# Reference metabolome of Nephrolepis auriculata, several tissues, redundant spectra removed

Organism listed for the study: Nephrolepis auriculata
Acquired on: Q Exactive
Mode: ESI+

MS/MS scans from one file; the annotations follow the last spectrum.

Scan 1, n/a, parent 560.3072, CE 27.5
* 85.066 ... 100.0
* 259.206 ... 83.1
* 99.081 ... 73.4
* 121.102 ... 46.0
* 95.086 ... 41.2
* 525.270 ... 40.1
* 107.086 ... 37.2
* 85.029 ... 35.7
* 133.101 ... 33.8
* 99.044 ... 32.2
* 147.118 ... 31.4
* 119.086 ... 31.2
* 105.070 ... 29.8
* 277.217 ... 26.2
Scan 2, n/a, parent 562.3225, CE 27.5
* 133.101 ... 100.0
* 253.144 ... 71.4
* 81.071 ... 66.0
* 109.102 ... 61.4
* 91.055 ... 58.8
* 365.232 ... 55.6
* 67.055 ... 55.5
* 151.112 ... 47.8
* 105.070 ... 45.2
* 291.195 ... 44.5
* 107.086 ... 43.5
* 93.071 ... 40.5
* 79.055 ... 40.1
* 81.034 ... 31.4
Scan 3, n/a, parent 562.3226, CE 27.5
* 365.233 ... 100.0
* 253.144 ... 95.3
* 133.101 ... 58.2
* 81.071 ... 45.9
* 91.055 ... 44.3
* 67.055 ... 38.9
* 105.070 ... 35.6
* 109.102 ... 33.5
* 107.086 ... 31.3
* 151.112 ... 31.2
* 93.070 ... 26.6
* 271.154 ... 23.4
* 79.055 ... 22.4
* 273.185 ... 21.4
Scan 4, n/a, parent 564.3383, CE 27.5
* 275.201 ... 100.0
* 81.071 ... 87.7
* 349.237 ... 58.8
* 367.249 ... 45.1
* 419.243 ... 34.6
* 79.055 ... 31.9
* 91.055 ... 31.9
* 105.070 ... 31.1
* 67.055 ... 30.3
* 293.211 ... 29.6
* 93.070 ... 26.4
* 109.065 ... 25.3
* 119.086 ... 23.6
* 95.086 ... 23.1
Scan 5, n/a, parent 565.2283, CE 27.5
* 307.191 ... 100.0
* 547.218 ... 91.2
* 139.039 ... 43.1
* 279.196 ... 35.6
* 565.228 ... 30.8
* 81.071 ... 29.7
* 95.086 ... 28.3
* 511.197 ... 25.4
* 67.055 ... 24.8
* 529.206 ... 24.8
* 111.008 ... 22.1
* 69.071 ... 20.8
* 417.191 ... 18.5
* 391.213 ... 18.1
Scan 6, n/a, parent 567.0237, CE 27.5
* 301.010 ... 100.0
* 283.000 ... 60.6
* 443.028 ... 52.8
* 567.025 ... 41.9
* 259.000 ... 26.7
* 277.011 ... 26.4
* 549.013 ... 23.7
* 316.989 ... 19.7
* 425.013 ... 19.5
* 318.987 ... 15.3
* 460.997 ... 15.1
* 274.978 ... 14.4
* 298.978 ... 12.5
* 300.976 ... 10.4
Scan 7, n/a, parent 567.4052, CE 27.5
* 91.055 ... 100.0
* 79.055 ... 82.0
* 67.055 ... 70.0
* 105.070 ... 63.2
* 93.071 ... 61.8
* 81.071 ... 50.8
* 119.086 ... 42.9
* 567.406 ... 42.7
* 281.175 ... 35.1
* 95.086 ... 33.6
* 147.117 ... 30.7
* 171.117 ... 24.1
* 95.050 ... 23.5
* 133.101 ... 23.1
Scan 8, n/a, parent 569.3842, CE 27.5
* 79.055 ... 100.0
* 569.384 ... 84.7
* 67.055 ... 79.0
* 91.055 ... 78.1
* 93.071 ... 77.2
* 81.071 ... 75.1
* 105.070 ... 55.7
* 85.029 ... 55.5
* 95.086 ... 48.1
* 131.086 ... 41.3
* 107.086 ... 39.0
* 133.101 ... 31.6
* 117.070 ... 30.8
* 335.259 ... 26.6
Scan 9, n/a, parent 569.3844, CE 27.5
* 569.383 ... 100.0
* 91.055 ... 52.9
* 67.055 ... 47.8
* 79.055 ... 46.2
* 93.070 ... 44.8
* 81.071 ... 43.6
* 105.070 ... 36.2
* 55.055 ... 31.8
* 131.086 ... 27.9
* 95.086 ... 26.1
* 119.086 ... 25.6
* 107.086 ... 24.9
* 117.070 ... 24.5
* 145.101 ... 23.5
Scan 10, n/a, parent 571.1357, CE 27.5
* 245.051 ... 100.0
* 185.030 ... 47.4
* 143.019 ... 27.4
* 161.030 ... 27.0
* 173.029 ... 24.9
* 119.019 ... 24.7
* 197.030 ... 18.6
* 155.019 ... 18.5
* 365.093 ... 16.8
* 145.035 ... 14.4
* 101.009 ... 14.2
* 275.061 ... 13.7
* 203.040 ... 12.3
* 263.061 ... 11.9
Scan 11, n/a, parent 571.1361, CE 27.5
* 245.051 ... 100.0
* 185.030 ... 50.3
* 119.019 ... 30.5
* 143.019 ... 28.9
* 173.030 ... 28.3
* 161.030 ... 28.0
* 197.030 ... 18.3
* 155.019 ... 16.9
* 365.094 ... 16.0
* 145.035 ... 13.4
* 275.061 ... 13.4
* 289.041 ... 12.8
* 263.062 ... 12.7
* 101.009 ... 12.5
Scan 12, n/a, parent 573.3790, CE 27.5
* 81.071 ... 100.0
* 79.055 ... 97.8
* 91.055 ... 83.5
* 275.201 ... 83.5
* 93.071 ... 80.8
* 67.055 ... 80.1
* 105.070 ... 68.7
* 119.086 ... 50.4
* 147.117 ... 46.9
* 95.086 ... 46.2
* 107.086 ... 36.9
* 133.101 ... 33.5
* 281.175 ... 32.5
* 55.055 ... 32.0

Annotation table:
1 (560.3072): Likely formula C27H42O11 ([M+NH4]+, ion C27H46NO11+).
2 (562.3225): Likely formula C27H44O11 ([M+NH4]+, ion C27H48NO11+).
3 (562.3226): Likely formula C27H44O11 ([M+NH4]+, ion C27H48NO11+).
4 (564.3383): Likely formula C27H46O11 ([M+NH4]+, ion C27H50NO11+).
5 (565.2283): Tentative composition C28H37O12+.
6 (567.0237): No confident match or formula.
7 (567.4052): Composition C36H55O5+; not identified further.
8 (569.3842): Composition C35H53O6+; not identified further.
9 (569.3844): Composition C35H53O6+; not identified further.
10 (571.1357): No confident match or formula.
11 (571.1361): No confident match or formula.
12 (573.3790): Composition C34H53O7+; not identified further.
